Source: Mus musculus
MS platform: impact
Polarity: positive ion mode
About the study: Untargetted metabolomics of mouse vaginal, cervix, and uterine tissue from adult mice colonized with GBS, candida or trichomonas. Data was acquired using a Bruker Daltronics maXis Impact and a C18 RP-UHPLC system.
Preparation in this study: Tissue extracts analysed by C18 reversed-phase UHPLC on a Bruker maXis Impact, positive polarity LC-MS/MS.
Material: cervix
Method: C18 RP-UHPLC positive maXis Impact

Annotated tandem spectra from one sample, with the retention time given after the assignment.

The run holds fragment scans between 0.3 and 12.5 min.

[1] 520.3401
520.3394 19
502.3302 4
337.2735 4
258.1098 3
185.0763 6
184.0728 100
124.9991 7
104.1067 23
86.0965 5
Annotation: lysophosphatidylcholine; LPC 18:2; C26H50NO7P; [M+H]+. Retention time: 6.2 min.
Peak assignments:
m/z 520.3394 C26H51NO7P+ (precursor)
m/z 184.0728 C5H15NO4P+
m/z 124.9991 C2H6O4P+
m/z 104.1067 C5H14NO+
m/z 86.0965 C5H12N+

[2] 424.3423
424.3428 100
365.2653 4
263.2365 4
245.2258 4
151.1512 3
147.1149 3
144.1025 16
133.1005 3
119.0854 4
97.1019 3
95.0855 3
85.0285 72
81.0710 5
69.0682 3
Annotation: [M+H]+ of CAR 18:2, C25H45NO4 (rule-based lipid annotation). Retention time: 6.6 min.
Peak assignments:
m/z 424.3428 C25H46NO4+ (precursor)
m/z 263.2365 C18H31O+ (loss of C7H15NO3)
m/z 245.2258 C18H29+ (loss of C7H17NO4)
m/z 144.1025 C7H14NO2+
m/z 133.1005 C10H13+
m/z 119.0854 C9H11+
m/z 97.1019 C7H13+
m/z 95.0855 C7H11+
m/z 85.0285 C4H5O2+

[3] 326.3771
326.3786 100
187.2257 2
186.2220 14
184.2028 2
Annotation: [M]+ of C22H48N: Didecyl-dimethylammonium, CCCCCCCCCC[N+](C)(C)CCCCCCCCCC, or an isomer much like it. Class: Organonitrogen compounds. (p = 0.96). Retention time: 7.3 min.
Peak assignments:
m/z 326.3786 C22H48N+ (precursor)
m/z 186.2220 C12H28N+ (loss of C10H20)
Structure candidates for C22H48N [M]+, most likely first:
Didecyl-dimethylammonium, CCCCCCCCCC[N+](C)(C)CCCCCCCCCC (96%)
none of these (4%)

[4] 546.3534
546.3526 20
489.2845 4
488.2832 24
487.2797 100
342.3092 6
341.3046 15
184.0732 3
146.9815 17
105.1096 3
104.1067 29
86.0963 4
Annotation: Lipid LPC 18:0 (C26H54NO7P, [M+Na]+), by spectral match. (lysophosphatidylcholine). Retention time: 7.1 min.
Peak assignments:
m/z 546.3526 C26H54NNaO7P+ (precursor)
m/z 487.2797 C23H45NaO7P+ (loss of C3H9N)
m/z 341.3046 C21H41O3+
m/z 146.9815 C2H5NaO4P+
m/z 104.1067 C5H14NO+
m/z 86.0963 C5H12N+

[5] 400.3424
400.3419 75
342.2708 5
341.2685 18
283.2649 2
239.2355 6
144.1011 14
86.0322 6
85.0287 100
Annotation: Level 3: CAR 16:0 | C23H45NO4 | [M+H]+. Retention time: 6.8 min.
Peak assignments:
m/z 400.3419 C23H46NO4+ (precursor)
m/z 341.2685 C20H37O4+ (loss of C3H9N)
m/z 239.2355 C16H31O+ (loss of C7H15NO3)
m/z 144.1011 C7H14NO2+
m/z 85.0287 C4H5O2+

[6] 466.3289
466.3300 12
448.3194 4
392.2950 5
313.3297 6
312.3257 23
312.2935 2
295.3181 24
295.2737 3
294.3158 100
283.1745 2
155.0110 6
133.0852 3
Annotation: Ion C23H49NO6P+, likely [M+H]+ of C23H48NO6P; structure open. Class: Glycerophospholipids. (p = 0.98). Retention time: 7.2 min.
Peak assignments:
m/z 466.3300 C23H49NO6P+ (precursor)
m/z 448.3194 C23H47NO5P+ (loss of H2O)
m/z 312.3257 C20H42NO+ (loss of C3H7O5P)
m/z 294.3158 C20H40N+ (loss of C3H9O6P)
m/z 155.0110 C3H8O5P+
Structure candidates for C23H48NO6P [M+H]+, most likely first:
CCCCCCCCC=CCCCCCCCCNCCOP(=O)(O)OCC(O)CO (in silico) (9%)
none of these (91%)

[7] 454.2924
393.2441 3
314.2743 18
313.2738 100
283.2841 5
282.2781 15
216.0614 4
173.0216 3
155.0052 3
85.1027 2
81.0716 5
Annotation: [M+H]+ of LPE 16:0, C21H44NO7P (rule-based lipid annotation). Retention time: 6.4 min.
Peak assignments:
m/z 313.2738 C19H37O3+ (loss of C2H8NO4P)
m/z 282.2781 C18H36NO+ (loss of C3H9O6P)

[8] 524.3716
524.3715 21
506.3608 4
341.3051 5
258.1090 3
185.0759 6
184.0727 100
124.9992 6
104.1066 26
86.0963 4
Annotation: Level 3: LPC 18:0 | C26H54NO7P | [M+H]+. Retention time: 7.1 min.
Peak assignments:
m/z 524.3715 C26H55NO7P+ (precursor)
m/z 506.3608 C26H53NO6P+ (loss of H2O)
m/z 341.3051 C21H41O3+ (loss of C5H14NO4P)
m/z 184.0727 C5H15NO4P+
m/z 124.9992 C2H6O4P+
m/z 104.1066 C5H14NO+
m/z 86.0963 C5H12N+

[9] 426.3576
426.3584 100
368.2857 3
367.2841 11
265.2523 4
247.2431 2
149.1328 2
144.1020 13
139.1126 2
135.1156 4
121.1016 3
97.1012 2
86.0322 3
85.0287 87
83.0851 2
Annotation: [M+H]+ of CAR 18:1, C25H47NO4 (rule-based lipid annotation). Retention time: 7.0 min.
Peak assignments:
m/z 426.3584 C25H48NO4+ (precursor)
m/z 367.2841 C22H39O4+ (loss of C3H9N)
m/z 265.2523 C18H33O+ (loss of C7H15NO3)
m/z 144.1020 C7H14NO2+
m/z 135.1156 C10H15+
m/z 85.0287 C4H5O2+

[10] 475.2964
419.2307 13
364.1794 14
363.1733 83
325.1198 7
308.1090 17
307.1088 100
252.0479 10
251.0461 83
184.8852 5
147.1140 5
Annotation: Ion C28H44O4P+, likely [M+H]+ of C28H43O4P; structure open. Class: Organic phosphoric acids and derivatives. (p = 0.90). Retention time: 7.7 min.
Peak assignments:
m/z 307.1088 C16H20O4P+ (loss of C12H24)
m/z 251.0461 C12H12O4P+
Structure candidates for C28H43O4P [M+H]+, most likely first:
bis(2,4-ditert-butylphenyl) hydrogen phosphate, CC(C)(C)c1ccc(OP(=O)(O)Oc2ccc(C(C)(C)C)cc2C(C)(C)C)c(C(C)(C)C)c1 (30%)
bis(2,6-ditert-butylphenyl) hydrogen phosphate, CC(C)(C)c1cccc(C(C)(C)C)c1OP(=O)(O)Oc1c(C(C)(C)C)cccc1C(C)(C)C (7%)
CC(C)(C)CC(C)(C)c1ccc(OP(=O)(O)Oc2ccc(C(C)(C)CC(C)(C)C)cc2)cc1 (4%)
bis(3,5-ditert-butylphenyl) hydrogen phosphate, CC(C)(C)c1cc(OP(=O)(O)Oc2cc(C(C)(C)C)cc(C(C)(C)C)c2)cc(C(C)(C)C)c1 (3%)
none of these (56%)

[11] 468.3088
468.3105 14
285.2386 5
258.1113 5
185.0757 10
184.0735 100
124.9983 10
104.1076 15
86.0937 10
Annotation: Fragments are those of a lysophosphatidylcholine. Mass fits LPC 14:0, C22H46NO7P, as [M+H]+. Retention time: 5.9 min.
Peak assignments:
m/z 468.3105 C22H47NO7P+ (precursor)
m/z 184.0735 C5H15NO4P+
m/z 104.1076 C5H14NO+

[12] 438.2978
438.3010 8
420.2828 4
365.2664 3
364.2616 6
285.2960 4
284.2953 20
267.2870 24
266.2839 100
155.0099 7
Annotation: C21H44NO6P, seen as [M+H]+: LPE O-16:1. Class: ether lysophosphatidylethanolamine. Retention time: 6.6 min.
Peak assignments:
m/z 438.3010 C21H45NO6P+ (precursor)
m/z 364.2616 C18H39NO4P+ (loss of C3H6O2)
m/z 284.2953 C18H38NO+ (loss of C3H7O5P)
m/z 266.2839 C18H36N+ (loss of C3H9O6P)
m/z 155.0099 C3H8O5P+

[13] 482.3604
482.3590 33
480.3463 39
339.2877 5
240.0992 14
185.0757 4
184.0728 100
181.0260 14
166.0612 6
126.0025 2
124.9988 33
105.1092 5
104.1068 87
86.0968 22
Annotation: [M+H]+ of C24H52NO6P. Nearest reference: LPC O-16:0; the fit is partial. Belongs to ether lysophosphatidylcholine. Retention time: 6.6 min.
Peak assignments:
m/z 482.3590 C24H53NO6P+ (precursor)
m/z 184.0728 C5H15NO4P+
m/z 124.9988 C2H6O4P+
m/z 104.1068 C5H14NO+
m/z 86.0968 C5H12N+

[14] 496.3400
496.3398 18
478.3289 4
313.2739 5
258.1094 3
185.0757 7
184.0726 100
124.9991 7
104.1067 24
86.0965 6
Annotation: Lipid: LPC 16:0 (C24H50NO7P, [M+H]+). Retention time: 6.4 min.
Peak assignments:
m/z 496.3398 C24H51NO7P+ (precursor)
m/z 478.3289 C24H49NO6P+ (loss of H2O)
m/z 313.2739 C19H37O3+ (loss of C5H14NO4P)
m/z 184.0726 C5H15NO4P+
m/z 124.9991 C2H6O4P+
m/z 104.1067 C5H14NO+
m/z 86.0965 C5H12N+

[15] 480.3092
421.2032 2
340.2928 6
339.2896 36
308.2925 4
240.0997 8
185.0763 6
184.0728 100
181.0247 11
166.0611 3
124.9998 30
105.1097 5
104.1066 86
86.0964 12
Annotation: The ion is C23H47NO7P+. Class: Glycerophospholipids. (p = 1.00). Retention time: 6.6 min.
Peak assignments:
m/z 339.2896 C21H39O3+ (loss of C2H8NO4P)
m/z 240.0997 C8H19NO5P+
m/z 184.0728 C5H15NO4P+
m/z 181.0247 C5H10O5P+
m/z 124.9998 C2H6O4P+
m/z 104.1066 C5H14NO+
m/z 86.0964 C5H12N+

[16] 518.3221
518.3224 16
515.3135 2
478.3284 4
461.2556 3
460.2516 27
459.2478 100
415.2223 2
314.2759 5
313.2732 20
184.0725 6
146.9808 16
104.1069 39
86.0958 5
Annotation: C24H50NO7P, [M+Na]+: LPC 16:0 or an isomer (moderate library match). (lysophosphatidylcholine). Retention time: 6.4 min.
Peak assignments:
m/z 518.3224 C24H50NNaO7P+ (precursor)
m/z 459.2478 C21H41NaO7P+ (loss of C3H9N)
m/z 415.2223 C19H37NaO6P+ (loss of C5H13NO)
m/z 313.2732 C19H37O3+
m/z 146.9808 C2H5NaO4P+
m/z 104.1069 C5H14NO+
m/z 86.0958 C5H12N+

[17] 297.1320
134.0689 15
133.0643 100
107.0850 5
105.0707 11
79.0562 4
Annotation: Ion C15H21O6+, likely [M+H]+ of C15H20O6; structure open. (p = 0.92). Retention time: 5.5 min.
Peak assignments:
m/z 133.0643 C9H9O+ (loss of C6H12O5)
m/z 107.0850 C8H11+ (loss of C7H10O6)

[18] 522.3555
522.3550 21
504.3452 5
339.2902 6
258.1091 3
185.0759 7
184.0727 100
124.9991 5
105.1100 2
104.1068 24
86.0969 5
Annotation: LPC 18:1, C26H52NO7P, [M+H]+; lysophosphatidylcholine by its class-specific fragments. Retention time: 6.6 min.
Peak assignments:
m/z 522.3550 C26H53NO7P+ (precursor)
m/z 504.3452 C26H51NO6P+ (loss of H2O)
m/z 339.2902 C21H39O3+ (loss of C5H14NO4P)
m/z 184.0727 C5H15NO4P+
m/z 124.9991 C2H6O4P+
m/z 104.1068 C5H14NO+
m/z 86.0969 C5H12N+

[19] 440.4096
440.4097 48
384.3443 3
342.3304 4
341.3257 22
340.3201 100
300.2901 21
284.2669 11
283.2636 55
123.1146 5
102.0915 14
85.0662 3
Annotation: Ion C27H54NO3+, likely [M+H]+ of C27H53NO3; structure open. (p = 0.94). Retention time: 7.2 min.
Peak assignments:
m/z 440.4097 C27H54NO3+ (precursor)
m/z 340.3201 C21H42NO2+ (loss of C6H12O)
m/z 300.2901 C18H38NO2+ (loss of C9H16O)
m/z 283.2636 C18H35O2+ (loss of C9H19NO)
m/z 102.0915 C5H12NO+
Structure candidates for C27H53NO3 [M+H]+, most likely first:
CCCCCCCCCCCCCCCC(=O)OCCN1C(C)(C)CC(O)CC1(C)C (in silico) (20%)
none of these (80%)

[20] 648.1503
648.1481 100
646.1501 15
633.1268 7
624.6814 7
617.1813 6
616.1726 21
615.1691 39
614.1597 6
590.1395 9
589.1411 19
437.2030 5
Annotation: Formula only (level 4): C27H24F3N7O7S, [M+H]+. Retention time: 5.7 min.
Peak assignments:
m/z 648.1481 C27H25F3N7O7S+ (precursor)
m/z 633.1268 C26H22F3N7O7S+•
m/z 616.1726 C27H25F3N7O7+ (loss of S)
m/z 615.1691 C27H24F3N7O7+•
m/z 614.1597 C27H23F3N7O7+ (loss of H2S)
m/z 590.1395 C25H23F3N7O5S+ (loss of C2H2O2)
m/z 589.1411 C26H25F2N5O7S+•
m/z 437.2030 C24H25F2N5O+•
